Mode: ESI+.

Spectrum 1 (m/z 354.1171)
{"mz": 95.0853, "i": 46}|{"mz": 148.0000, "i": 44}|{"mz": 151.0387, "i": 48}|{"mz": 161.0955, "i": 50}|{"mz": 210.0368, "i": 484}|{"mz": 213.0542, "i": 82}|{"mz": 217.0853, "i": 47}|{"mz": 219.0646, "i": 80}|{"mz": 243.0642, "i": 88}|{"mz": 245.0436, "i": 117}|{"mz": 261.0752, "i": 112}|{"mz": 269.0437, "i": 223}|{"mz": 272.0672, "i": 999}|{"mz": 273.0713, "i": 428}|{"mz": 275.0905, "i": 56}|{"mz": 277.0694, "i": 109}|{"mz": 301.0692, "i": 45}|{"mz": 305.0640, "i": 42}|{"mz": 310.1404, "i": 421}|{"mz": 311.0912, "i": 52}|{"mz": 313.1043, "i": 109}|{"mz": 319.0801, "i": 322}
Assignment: C16H20NO8+; most likely C16H16O8 as [M+NH4]+. No structure assigned. RT 253 s.
Peak formulas, by exact mass: m/z 95.0853 C7H11+; m/z 151.0387 C8H7O3+; m/z 161.0955 C11H13O+; m/z 213.0542 C13H9O3+; m/z 217.0853 C13H13O3+; m/z 219.0646 C12H11O4+; m/z 243.0642 C14H11O4+; m/z 245.0436 C13H9O5+; m/z 261.0752 C14H13O5+ (C2H7NO3 lost); m/z 269.0437 C15H9O5+ (CH11NO3 lost); m/z 272.0672 C15H12O5+•; m/z 275.0905 C15H15O5+ (CH5NO3 lost); m/z 277.0694 C14H13O6+ (C2H7NO2 lost); m/z 301.0692 C16H13O6+ (2 H2O + NH3 lost); m/z 305.0640 C15H13O7+ (CH7NO lost); m/z 319.0801 C16H15O7+ (H2O + NH3 lost)

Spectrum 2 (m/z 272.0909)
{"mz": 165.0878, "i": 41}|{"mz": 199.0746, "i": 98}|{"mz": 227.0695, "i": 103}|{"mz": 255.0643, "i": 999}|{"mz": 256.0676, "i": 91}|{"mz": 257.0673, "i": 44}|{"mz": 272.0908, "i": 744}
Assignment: The ion is C15H14NO4+. RT 193 s.
Peak formulas, by exact mass: m/z 199.0746 C13H11O2+ (C2H3NO2 lost); m/z 227.0695 C14H11O3+ (CH3NO lost); m/z 255.0643 C15H11O4+ (NH3 lost); m/z 272.0908 C15H14NO4+ precursor

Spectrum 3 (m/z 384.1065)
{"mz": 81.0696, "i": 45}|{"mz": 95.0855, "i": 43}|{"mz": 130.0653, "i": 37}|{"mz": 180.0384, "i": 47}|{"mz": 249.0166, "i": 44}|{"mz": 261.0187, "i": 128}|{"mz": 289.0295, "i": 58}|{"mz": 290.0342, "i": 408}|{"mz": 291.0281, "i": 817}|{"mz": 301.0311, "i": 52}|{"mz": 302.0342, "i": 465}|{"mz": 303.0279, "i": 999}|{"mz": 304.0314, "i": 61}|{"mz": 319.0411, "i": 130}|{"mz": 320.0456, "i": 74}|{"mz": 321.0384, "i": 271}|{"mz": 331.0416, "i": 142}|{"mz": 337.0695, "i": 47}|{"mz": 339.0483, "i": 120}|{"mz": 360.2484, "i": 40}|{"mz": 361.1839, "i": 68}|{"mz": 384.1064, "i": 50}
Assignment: Unassigned. RT 104 s.

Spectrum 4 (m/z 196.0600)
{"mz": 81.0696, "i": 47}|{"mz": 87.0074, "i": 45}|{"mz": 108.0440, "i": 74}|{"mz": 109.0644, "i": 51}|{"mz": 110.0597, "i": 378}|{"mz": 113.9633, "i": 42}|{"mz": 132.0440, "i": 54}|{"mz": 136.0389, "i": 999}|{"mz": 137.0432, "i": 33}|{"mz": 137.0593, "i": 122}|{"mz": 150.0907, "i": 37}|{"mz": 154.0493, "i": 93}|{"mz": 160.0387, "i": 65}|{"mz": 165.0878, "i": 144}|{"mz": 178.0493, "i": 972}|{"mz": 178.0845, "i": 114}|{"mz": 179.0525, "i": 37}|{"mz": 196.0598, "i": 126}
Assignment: Level 3: related to the [M+H]+ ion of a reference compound, CC(CO)Nc1c(O)cccc1C(=O)O, with -CH4 (-16.0313 Da). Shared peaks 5, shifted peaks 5. Formula C9H9NO4, [M+H]+. The formula is firmer than the structure. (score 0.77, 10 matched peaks). RT 86 s.
Peak formulas, by exact mass: m/z 108.0440 C6H6NO+ (C3H4O3 lost); m/z 110.0597 C6H8NO+ (C3H2O3 lost); m/z 132.0440 C8H6NO+ (CH2O2 + H2O lost); m/z 136.0389 C7H6NO2+ (C2H4O2 lost); m/z 154.0493 C7H8NO3+ (C2H2O lost); m/z 160.0387 C9H6NO2+ (2 H2O lost); m/z 178.0493 C9H8NO3+ (H2O lost); m/z 196.0598 C9H10NO4+ precursor

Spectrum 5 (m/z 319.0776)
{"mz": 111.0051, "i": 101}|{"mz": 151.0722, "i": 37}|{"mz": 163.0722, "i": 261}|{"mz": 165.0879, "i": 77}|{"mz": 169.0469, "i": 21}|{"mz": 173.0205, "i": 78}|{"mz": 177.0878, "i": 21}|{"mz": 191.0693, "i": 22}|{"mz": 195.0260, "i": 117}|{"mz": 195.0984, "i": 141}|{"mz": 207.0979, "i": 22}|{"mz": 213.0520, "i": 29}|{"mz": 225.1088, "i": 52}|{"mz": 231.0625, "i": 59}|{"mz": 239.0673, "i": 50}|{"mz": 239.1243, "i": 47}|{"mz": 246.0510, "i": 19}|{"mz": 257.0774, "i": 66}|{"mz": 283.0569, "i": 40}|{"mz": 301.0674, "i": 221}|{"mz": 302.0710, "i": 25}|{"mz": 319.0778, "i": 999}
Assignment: C14H16NaO7+; most likely C14H16O7 as [M+Na]+. No structure assigned. RT 171 s.
Peak formulas, by exact mass: m/z 111.0051 C3H4NaO3+; m/z 151.0722 C7H12NaO2+; m/z 163.0722 C8H12NaO2+; m/z 169.0469 C6H10NaO4+; m/z 173.0205 C8H6NaO3+; m/z 191.0693 C11H11O3+; m/z 195.0260 C7H8NaO5+; m/z 213.0520 C11H10NaO3+; m/z 231.0625 C11H12NaO4+ (C3H4O3 lost); m/z 239.0673 C13H12NaO3+ (CH4O4 lost); m/z 257.0774 C13H14NaO4+ (CH2O3 lost); m/z 301.0674 C14H14NaO6+ (H2O lost); m/z 319.0778 C14H16NaO7+ precursor

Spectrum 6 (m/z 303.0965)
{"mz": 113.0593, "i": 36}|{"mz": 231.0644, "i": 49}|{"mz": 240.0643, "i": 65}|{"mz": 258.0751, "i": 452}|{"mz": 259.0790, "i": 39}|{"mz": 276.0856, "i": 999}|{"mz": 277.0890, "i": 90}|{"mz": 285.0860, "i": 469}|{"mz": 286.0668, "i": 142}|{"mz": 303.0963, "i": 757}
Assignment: Best ion formula, uncertain: C15H15N2O5+. RT 235 s.
Peak formulas, by exact mass: m/z 231.0644 C13H11O4+ (C2H4N2O lost); m/z 240.0643 C14H10NO3+ (CH5NO2 lost); m/z 258.0751 C14H12NO4+ (CH3NO lost); m/z 276.0856 C14H14NO5+ (HCN lost); m/z 285.0860 C15H13N2O4+ (H2O lost); m/z 303.0963 C15H15N2O5+ precursor

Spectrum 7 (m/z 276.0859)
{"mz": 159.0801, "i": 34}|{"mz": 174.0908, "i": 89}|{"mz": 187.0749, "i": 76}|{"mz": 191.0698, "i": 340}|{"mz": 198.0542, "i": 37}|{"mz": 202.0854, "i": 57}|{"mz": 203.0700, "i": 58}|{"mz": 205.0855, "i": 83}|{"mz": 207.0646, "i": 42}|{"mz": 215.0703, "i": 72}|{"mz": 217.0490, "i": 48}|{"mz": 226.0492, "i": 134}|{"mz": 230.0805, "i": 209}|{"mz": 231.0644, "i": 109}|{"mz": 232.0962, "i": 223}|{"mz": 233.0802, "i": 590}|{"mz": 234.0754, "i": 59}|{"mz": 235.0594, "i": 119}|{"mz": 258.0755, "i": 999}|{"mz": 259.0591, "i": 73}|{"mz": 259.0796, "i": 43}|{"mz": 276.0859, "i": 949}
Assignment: The ion is C14H14NO5+. RT 196 s.
Peak formulas, by exact mass: m/z 174.0908 C11H12NO+; m/z 187.0749 C12H11O2+ (C2H3NO3 lost); m/z 191.0698 C11H11O3+ (C3H3NO2 lost); m/z 202.0854 C12H12NO2+ (C2H2O3 lost); m/z 203.0700 C12H11O3+ (C2H3NO2 lost); m/z 205.0855 C12H13O3+ (C2HNO2 lost); m/z 207.0646 C11H11O4+ (C3H3NO lost); m/z 215.0703 C13H11O3+ (CH3NO2 lost); m/z 217.0490 C12H9O4+ (C2H5NO lost); m/z 226.0492 C13H8NO3+ (CH6O2 lost); m/z 230.0805 C13H12NO3+ (CH2O2 lost); m/z 231.0644 C13H11O4+ (CH3NO lost); m/z 232.0962 C13H14NO3+ (CO2 lost); m/z 233.0802 C13H13O4+ (HNCO lost); m/z 234.0754 C12H12NO4+ (C2H2O lost); m/z 235.0594 C12H11O5+ (C2H3N lost); m/z 258.0755 C14H12NO4+ (H2O lost); m/z 259.0591 C14H11O5+ (NH3 lost); m/z 276.0859 C14H14NO5+ precursor

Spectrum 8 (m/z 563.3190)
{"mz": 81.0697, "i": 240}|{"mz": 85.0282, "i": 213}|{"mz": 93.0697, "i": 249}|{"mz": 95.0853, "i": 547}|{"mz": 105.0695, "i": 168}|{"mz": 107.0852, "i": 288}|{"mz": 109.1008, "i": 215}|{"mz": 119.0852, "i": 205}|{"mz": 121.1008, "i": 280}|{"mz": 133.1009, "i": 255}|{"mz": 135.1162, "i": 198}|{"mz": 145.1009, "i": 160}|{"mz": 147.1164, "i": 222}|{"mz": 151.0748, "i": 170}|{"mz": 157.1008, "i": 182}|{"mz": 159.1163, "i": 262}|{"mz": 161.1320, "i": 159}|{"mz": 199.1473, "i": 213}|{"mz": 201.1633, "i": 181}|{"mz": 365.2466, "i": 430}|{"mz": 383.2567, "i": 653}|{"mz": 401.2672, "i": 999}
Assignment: C31H47O9+; most likely C31H46O9 as [M+H]+. No structure assigned. RT 223 s.
Peak formulas, by exact mass: m/z 81.0697 C6H9+; m/z 85.0282 C4H5O2+; m/z 93.0697 C7H9+; m/z 95.0853 C7H11+; m/z 105.0695 C8H9+; m/z 107.0852 C8H11+; m/z 109.1008 C8H13+; m/z 119.0852 C9H11+; m/z 121.1008 C9H13+; m/z 133.1009 C10H13+; m/z 135.1162 C10H15+; m/z 145.1009 C11H13+; m/z 147.1164 C11H15+; m/z 151.0748 C9H11O2+; m/z 157.1008 C12H13+; m/z 159.1163 C12H15+; m/z 161.1320 C12H17+; m/z 199.1473 C15H19+; m/z 201.1633 C15H21+; m/z 365.2466 C25H33O2+; m/z 383.2567 C25H35O3+; m/z 401.2672 C25H37O4+

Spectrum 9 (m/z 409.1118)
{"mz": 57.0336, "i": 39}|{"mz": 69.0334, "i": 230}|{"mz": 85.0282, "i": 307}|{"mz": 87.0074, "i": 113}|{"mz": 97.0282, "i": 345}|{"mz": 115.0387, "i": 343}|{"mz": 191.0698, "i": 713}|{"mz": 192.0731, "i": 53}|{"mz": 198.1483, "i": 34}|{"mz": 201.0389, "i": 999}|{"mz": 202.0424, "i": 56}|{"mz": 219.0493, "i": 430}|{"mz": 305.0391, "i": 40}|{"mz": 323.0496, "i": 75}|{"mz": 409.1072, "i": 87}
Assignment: C19H21O10+; most likely C19H20O10 as [M+H]+. No structure assigned. RT 195 s.
Peak formulas, by exact mass: m/z 69.0334 C4H5O+; m/z 85.0282 C4H5O2+; m/z 87.0074 C3H3O3+; m/z 97.0282 C5H5O2+; m/z 115.0387 C5H7O3+; m/z 191.0698 C11H11O3+; m/z 201.0389 C8H9O6+; m/z 219.0493 C8H11O7+; m/z 409.1072 C19H21O10+ precursor

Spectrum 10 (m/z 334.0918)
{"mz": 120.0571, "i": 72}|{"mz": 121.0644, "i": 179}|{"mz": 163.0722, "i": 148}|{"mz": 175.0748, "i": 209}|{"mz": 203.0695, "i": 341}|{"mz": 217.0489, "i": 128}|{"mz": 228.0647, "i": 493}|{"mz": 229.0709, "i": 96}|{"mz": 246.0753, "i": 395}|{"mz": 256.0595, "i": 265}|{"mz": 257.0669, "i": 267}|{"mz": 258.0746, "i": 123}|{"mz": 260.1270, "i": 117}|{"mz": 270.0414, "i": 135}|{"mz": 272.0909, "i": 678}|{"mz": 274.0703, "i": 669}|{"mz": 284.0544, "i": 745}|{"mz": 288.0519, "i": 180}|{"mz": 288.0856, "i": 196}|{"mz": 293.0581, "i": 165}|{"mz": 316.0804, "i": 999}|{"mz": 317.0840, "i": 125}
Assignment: C16H16NO7+; most likely C16H15NO7 as [M+H]+. No structure assigned. RT 191 s.
Peak formulas, by exact mass: m/z 121.0644 C8H9O+; m/z 175.0748 C11H11O2+; m/z 203.0695 C12H11O3+; m/z 217.0489 C12H9O4+; m/z 228.0647 C13H10NO3+; m/z 246.0753 C13H12NO4+ (C3H4O3 lost); m/z 256.0595 C14H10NO4+ (C2H6O3 lost); m/z 257.0669 C14H11NO4+•; m/z 258.0746 C14H12NO4+ (C2H4O3 lost); m/z 272.0909 C15H14NO4+ (CH2O3 lost); m/z 274.0703 C14H12NO5+ (C2H4O2 lost); m/z 284.0544 C15H10NO5+ (CH6O2 lost); m/z 288.0856 C15H14NO5+ (CH2O2 lost); m/z 316.0804 C16H14NO6+ (H2O lost)

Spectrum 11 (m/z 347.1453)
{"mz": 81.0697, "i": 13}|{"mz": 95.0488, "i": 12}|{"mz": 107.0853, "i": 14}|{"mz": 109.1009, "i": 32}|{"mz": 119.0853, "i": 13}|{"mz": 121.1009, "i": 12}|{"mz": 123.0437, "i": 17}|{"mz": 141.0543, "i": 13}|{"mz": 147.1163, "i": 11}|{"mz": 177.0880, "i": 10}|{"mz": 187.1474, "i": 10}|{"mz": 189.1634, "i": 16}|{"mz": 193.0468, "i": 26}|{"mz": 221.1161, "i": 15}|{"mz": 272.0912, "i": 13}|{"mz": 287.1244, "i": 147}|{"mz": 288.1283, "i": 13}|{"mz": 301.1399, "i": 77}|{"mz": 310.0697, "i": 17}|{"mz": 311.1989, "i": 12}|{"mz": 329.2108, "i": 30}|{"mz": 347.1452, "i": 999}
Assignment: C17H24NaO6+; most likely C17H24O6 as [M+Na]+. No structure assigned. RT 251 s.
Peak formulas, by exact mass: m/z 81.0697 C6H9+; m/z 95.0488 C6H7O+; m/z 107.0853 C8H11+; m/z 109.1009 C8H13+; m/z 119.0853 C9H11+; m/z 121.1009 C9H13+; m/z 123.0437 C7H7O2+; m/z 141.0543 C7H9O3+; m/z 147.1163 C11H15+; m/z 177.0880 C9H14NaO2+; m/z 187.1474 C14H19+; m/z 189.1634 C14H21+; m/z 193.0468 C8H10NaO4+; m/z 221.1161 C13H17O3+; m/z 287.1244 C15H20NaO4+ (C2H4O2 lost); m/z 301.1399 C16H22NaO4+ (CH2O2 lost); m/z 347.1452 C17H24NaO6+ precursor

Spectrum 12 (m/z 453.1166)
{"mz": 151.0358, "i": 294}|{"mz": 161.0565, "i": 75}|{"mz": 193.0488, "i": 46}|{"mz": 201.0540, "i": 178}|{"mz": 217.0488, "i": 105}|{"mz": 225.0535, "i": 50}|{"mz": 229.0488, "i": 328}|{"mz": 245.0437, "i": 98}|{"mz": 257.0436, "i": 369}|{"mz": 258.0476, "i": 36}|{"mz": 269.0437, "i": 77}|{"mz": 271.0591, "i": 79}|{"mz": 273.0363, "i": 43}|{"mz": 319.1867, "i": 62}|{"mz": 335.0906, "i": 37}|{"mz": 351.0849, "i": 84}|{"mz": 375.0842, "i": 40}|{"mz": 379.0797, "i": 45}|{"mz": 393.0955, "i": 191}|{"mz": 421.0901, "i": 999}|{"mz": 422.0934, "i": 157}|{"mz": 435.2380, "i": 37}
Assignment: C24H21O9+; most likely C24H20O9 as [M+H]+. No structure assigned. RT 245 s.
Peak formulas, by exact mass: m/z 193.0488 C10H9O4+; m/z 201.0540 C12H9O3+; m/z 217.0488 C12H9O4+; m/z 225.0535 C14H9O3+; m/z 229.0488 C13H9O4+; m/z 245.0437 C13H9O5+; m/z 257.0436 C14H9O5+; m/z 269.0437 C15H9O5+; m/z 271.0591 C15H11O5+; m/z 351.0849 C20H15O6+; m/z 375.0842 C22H15O6+ (C2H6O3 lost); m/z 379.0797 C21H15O7+ (C3H6O2 lost); m/z 393.0955 C22H17O7+ (C2H4O2 lost); m/z 421.0901 C23H17O8+ (CH4O lost)

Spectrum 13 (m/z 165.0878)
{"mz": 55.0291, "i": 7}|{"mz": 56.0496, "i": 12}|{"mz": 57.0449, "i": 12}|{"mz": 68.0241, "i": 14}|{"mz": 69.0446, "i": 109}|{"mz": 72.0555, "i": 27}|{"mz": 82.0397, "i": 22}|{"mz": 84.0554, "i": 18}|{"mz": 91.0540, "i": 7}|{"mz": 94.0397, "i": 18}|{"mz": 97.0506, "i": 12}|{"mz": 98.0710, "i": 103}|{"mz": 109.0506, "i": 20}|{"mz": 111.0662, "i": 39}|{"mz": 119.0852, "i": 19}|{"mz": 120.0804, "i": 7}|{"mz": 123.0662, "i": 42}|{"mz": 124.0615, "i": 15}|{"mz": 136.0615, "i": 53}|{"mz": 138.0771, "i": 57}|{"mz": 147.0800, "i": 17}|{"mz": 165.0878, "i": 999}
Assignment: The ion is C6H9N6+. Possibly formed in the source. RT 183 s.
Peak formulas, by exact mass: m/z 55.0291 C2H3N2+; m/z 56.0496 C3H6N+; m/z 57.0449 C2H5N2+; m/z 69.0446 C3H5N2+ (C3H4N4 lost); m/z 82.0397 C3H4N3+ (C3H5N3 lost); m/z 84.0554 C3H6N3+ (C3H3N3 lost); m/z 94.0397 C4H4N3+ (C2H5N3 lost); m/z 98.0710 C4H8N3+ (C2HN3 lost); m/z 109.0506 C4H5N4+ (C2H4N2 lost); m/z 111.0662 C4H7N4+ (C2H2N2 lost); m/z 123.0662 C5H7N4+ (CH2N2 lost); m/z 136.0615 C5H6N5+ (CH3N lost); m/z 138.0771 C5H8N5+ (HCN lost); m/z 165.0878 C6H9N6+ precursor

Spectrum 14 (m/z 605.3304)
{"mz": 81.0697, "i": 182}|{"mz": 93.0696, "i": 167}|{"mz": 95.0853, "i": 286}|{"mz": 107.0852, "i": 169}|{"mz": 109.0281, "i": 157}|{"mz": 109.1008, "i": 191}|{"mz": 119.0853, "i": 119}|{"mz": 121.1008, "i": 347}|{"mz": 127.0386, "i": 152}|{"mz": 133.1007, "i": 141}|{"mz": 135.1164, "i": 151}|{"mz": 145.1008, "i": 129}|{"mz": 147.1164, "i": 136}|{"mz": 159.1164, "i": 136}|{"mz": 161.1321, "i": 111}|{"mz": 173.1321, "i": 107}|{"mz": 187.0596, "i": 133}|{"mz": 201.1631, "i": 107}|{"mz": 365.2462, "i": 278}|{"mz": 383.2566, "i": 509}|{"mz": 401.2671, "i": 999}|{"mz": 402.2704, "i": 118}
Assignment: C33H49O10+; most likely C33H48O10 as [M+H]+. No structure assigned. RT 243 s.
Peak formulas, by exact mass: m/z 81.0697 C6H9+; m/z 93.0696 C7H9+; m/z 95.0853 C7H11+; m/z 107.0852 C8H11+; m/z 109.0281 C6H5O2+; m/z 109.1008 C8H13+; m/z 119.0853 C9H11+; m/z 121.1008 C9H13+; m/z 127.0386 C6H7O3+; m/z 133.1007 C10H13+; m/z 135.1164 C10H15+; m/z 145.1008 C11H13+; m/z 147.1164 C11H15+; m/z 159.1164 C12H15+; m/z 161.1321 C12H17+; m/z 173.1321 C13H17+; m/z 187.0596 C8H11O5+; m/z 201.1631 C15H21+; m/z 365.2462 C25H33O2+; m/z 383.2566 C25H35O3+; m/z 401.2671 C25H37O4+

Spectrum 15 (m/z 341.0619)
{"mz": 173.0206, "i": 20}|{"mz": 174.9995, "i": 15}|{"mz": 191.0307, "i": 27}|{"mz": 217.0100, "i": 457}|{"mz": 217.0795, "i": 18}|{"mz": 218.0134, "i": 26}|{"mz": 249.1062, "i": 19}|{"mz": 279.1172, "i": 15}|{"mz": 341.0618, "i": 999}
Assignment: The ion is C16H14NaO7+. RT 198 s.
Peak formulas, by exact mass: m/z 173.0206 C8H6NaO3+; m/z 191.0307 C8H8NaO4+; m/z 217.0100 C9H6NaO5+; m/z 341.0618 C16H14NaO7+ precursor

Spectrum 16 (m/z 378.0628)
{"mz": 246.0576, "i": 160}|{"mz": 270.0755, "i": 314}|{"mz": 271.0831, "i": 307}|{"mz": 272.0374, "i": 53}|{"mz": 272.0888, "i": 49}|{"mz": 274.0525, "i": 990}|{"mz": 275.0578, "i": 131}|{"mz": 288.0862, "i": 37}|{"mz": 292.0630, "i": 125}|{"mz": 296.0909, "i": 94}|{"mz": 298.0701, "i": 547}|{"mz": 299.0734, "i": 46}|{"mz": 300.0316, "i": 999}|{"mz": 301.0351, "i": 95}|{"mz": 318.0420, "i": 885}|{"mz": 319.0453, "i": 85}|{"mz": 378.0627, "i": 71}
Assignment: Best ion formula, uncertain: C17H16NO7S+. RT 203 s.
Peak formulas, by exact mass: m/z 246.0576 C13H12NO2S+; m/z 270.0755 C15H12NO4+; m/z 271.0831 C15H13NO4+•; m/z 272.0374 C14H10NO3S+; m/z 274.0525 C14H12NO3S+; m/z 292.0630 C14H14NO4S+ (C3H2O3 lost); m/z 296.0909 C17H14NO4+ (H2O3S lost); m/z 298.0701 C16H12NO5+ (CH4O2S lost); m/z 300.0316 C15H10NO4S+ (C2H6O3 lost); m/z 318.0420 C15H12NO5S+ (C2H4O2 lost); m/z 378.0627 C17H16NO7S+ precursor

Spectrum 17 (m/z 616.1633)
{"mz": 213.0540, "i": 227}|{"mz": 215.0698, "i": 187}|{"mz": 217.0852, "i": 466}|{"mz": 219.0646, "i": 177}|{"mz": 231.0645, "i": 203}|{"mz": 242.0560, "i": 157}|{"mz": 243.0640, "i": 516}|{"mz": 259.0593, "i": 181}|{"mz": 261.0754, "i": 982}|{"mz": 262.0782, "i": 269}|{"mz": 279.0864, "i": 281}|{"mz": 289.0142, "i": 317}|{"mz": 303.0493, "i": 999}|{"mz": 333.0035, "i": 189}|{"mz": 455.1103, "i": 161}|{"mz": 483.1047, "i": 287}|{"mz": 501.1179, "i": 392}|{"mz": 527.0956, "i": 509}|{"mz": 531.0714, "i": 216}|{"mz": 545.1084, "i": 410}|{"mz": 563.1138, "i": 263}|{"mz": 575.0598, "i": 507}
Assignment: The ion is C29H30NO14+. RT 213 s.
Peak formulas, by exact mass: m/z 213.0540 C13H9O3+; m/z 215.0698 C13H11O3+; m/z 217.0852 C13H13O3+; m/z 219.0646 C12H11O4+; m/z 231.0645 C13H11O4+; m/z 242.0560 C14H10O4+•; m/z 243.0640 C14H11O4+; m/z 259.0593 C14H11O5+; m/z 261.0754 C14H13O5+; m/z 279.0864 C14H15O6+; m/z 303.0493 C15H11O7+; m/z 455.1103 C27H19O7+; m/z 483.1047 C28H19O8+; m/z 501.1179 C28H21O9+; m/z 527.0956 C29H19O10+ (H11NO4 lost)

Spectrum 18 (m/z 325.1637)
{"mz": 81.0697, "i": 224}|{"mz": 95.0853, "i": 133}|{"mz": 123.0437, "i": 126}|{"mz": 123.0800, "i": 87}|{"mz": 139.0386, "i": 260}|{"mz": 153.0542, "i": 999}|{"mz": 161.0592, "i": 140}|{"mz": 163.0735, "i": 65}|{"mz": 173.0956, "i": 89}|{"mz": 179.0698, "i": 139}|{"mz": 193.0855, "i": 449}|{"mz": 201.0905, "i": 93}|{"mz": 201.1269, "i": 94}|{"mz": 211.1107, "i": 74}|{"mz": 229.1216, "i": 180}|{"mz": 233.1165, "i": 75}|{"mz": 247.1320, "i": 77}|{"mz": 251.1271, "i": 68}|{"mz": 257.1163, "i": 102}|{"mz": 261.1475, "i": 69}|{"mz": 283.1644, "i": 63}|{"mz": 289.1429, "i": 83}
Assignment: C17H25O6+; most likely C17H24O6 as [M+H]+. No structure assigned. RT 250 s.
Peak formulas, by exact mass: m/z 81.0697 C6H9+; m/z 95.0853 C7H11+; m/z 123.0437 C7H7O2+; m/z 123.0800 C8H11O+; m/z 139.0386 C7H7O3+; m/z 153.0542 C8H9O3+; m/z 161.0592 C10H9O2+; m/z 173.0956 C12H13O+; m/z 179.0698 C10H11O3+; m/z 193.0855 C11H13O3+; m/z 201.1269 C14H17O+; m/z 211.1107 C15H15O+; m/z 229.1216 C15H17O2+ (C2H8O4 lost); m/z 233.1165 C14H17O3+ (C3H8O3 lost); m/z 247.1320 C15H19O3+ (C2H6O3 lost); m/z 251.1271 C14H19O4+ (C3H6O2 lost); m/z 257.1163 C16H17O3+ (CH8O3 lost); m/z 261.1475 C16H21O3+ (CH2O2 + H2O lost); m/z 289.1429 C17H21O4+ (2 H2O lost)

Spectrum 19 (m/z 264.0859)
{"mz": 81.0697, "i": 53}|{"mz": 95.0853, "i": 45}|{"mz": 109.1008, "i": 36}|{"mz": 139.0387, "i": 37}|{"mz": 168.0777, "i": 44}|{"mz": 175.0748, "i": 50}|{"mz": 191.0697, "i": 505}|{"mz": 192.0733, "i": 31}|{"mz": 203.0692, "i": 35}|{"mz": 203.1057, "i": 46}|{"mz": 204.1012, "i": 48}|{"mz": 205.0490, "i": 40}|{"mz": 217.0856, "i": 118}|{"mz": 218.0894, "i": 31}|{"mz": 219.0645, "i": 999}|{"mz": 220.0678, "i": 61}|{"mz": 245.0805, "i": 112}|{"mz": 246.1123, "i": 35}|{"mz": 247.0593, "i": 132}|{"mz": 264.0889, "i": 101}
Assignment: Best ion formula, uncertain: C13H14NO5+. RT 198 s.
Peak formulas, by exact mass: m/z 81.0697 C6H9+; m/z 95.0853 C7H11+; m/z 175.0748 C11H11O2+ (C2H3NO3 lost); m/z 191.0697 C11H11O3+ (C2H3NO2 lost); m/z 219.0645 C12H11O4+ (CH3NO lost); m/z 247.0593 C13H11O5+ (NH3 lost); m/z 264.0889 C13H14NO5+ precursor

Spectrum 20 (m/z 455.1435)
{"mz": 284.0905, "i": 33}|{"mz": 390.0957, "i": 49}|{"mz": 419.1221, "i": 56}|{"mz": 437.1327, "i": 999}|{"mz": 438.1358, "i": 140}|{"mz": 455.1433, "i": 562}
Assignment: Level 4: C23H22N2O8 | [M+H]+. RT 238 s.
Peak formulas, by exact mass: m/z 390.0957 C22H16NO6+ (CH7NO2 lost); m/z 419.1221 C23H19N2O6+ (2 H2O lost); m/z 437.1327 C23H21N2O7+ (H2O lost); m/z 455.1433 C23H23N2O8+ precursor

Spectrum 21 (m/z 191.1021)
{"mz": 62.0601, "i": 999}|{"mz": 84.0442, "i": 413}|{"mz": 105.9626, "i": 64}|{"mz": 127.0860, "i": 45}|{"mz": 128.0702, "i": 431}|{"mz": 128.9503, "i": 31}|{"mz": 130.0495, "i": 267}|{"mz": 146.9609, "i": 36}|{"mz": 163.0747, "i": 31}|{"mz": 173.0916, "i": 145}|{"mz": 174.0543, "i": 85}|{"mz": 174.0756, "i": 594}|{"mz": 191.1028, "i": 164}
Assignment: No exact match. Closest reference: Glutamylglycine, NC(CCC(=O)NCC(=O)O)C(=O)O ([M+H]+ 205.0819), shifted by -13.9793 (+H2 -O). 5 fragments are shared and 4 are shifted. Likely C7H14N2O4, observed as [M+H]+. The link is tentative. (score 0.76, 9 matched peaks). RT 18 s.
Peak formulas, by exact mass: m/z 62.0601 C2H8NO+; m/z 84.0442 C4H6NO+; m/z 128.0702 C6H10NO2+ (CH5NO2 lost); m/z 130.0495 C5H8NO3+ (C2H7NO lost); m/z 174.0756 C7H12NO4+ (NH3 lost); m/z 191.1028 C7H15N2O4+ precursor

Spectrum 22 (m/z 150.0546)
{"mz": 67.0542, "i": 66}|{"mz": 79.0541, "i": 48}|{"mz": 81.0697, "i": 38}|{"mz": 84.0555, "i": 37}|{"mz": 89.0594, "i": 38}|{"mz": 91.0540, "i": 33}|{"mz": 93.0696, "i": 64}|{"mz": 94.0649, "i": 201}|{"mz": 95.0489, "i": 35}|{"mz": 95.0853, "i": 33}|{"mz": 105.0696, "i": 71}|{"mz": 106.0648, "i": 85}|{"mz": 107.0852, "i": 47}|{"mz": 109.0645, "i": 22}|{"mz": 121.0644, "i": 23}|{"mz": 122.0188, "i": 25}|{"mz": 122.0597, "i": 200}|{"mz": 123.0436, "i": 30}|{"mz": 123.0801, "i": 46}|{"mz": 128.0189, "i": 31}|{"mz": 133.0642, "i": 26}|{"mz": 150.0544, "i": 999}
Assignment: The ion is C8H8NO2+. RT 28 s.
Chance of each structure for C8H9NO3 [M+H-H2O]+: Pyridoxal, Cc1ncc(CO)c(C=O)c1O: 0.26; none of these: 0.74
Peak formulas, by exact mass: m/z 67.0542 C5H7+ (C3HNO2 lost); m/z 79.0541 C6H7+ (C2HNO2 lost); m/z 91.0540 C7H7+ (CHNO2 lost); m/z 94.0649 C6H8N+ (C2O2 lost); m/z 95.0489 C6H7O+ (C2HNO lost); m/z 106.0648 C7H8N+ (CO2 lost); m/z 122.0597 C7H8NO+ (CO lost); m/z 123.0436 C7H7O2+ (HCN lost); m/z 150.0544 C8H8NO2+ precursor

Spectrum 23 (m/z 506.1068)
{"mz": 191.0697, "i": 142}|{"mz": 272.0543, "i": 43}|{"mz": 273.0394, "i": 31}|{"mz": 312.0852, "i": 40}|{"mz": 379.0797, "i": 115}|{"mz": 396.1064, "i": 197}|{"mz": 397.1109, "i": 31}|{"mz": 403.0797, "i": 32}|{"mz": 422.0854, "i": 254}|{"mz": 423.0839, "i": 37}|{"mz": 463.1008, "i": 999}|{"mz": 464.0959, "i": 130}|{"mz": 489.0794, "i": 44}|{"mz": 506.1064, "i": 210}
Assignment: Level 4: C26H20NO10+. RT 252 s.
Peak formulas, by exact mass: m/z 191.0697 C11H11O3+; m/z 272.0543 C14H10NO5+; m/z 379.0797 C21H15O7+; m/z 422.0854 C22H16NO8+ (C4H4O2 lost); m/z 463.1008 C25H19O9+ (HNCO lost); m/z 464.0959 C24H18NO9+ (C2H2O lost); m/z 489.0794 C26H17O10+ (NH3 lost); m/z 506.1064 C26H20NO10+ precursor

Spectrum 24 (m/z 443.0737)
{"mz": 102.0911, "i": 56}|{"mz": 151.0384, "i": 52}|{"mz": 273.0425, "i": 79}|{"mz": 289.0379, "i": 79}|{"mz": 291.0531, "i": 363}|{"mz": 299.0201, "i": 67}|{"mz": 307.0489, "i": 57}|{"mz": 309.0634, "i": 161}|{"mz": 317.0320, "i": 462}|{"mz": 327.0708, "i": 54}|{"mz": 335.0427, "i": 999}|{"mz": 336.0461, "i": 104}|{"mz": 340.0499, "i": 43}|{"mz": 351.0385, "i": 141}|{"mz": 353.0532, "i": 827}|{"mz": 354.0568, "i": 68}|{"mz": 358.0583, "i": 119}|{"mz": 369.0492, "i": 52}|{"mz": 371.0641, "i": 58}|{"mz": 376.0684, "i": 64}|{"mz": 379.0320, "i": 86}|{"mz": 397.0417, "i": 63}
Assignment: No annotation. RT 197 s.

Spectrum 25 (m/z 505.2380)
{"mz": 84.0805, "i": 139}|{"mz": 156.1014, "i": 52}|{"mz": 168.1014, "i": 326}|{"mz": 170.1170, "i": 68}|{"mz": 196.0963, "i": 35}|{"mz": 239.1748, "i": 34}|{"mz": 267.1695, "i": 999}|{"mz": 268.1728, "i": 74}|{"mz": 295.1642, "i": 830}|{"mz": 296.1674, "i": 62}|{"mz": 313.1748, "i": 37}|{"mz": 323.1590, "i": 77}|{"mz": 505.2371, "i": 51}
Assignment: C22H37N2O11+ fits the precursor and fragments; [M+H]+ of C22H36N2O11. Structure not assigned. RT 220 s.
Peak formulas, by exact mass: m/z 84.0805 C5H10N+; m/z 156.1014 C8H14NO2+; m/z 168.1014 C9H14NO2+; m/z 170.1170 C9H16NO2+; m/z 267.1695 C14H23N2O3+; m/z 295.1642 C15H23N2O4+; m/z 323.1590 C16H23N2O5+; m/z 505.2371 C22H37N2O11+ precursor

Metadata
Sample origin: Alternaria
Instrument: Q Exactive
Material: fungal culture extract
Method: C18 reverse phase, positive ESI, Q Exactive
Extract: ethyl acetate
Time: 3 weeks
Dataset: Chemical and Genetic Fungal Diversity
MassIVE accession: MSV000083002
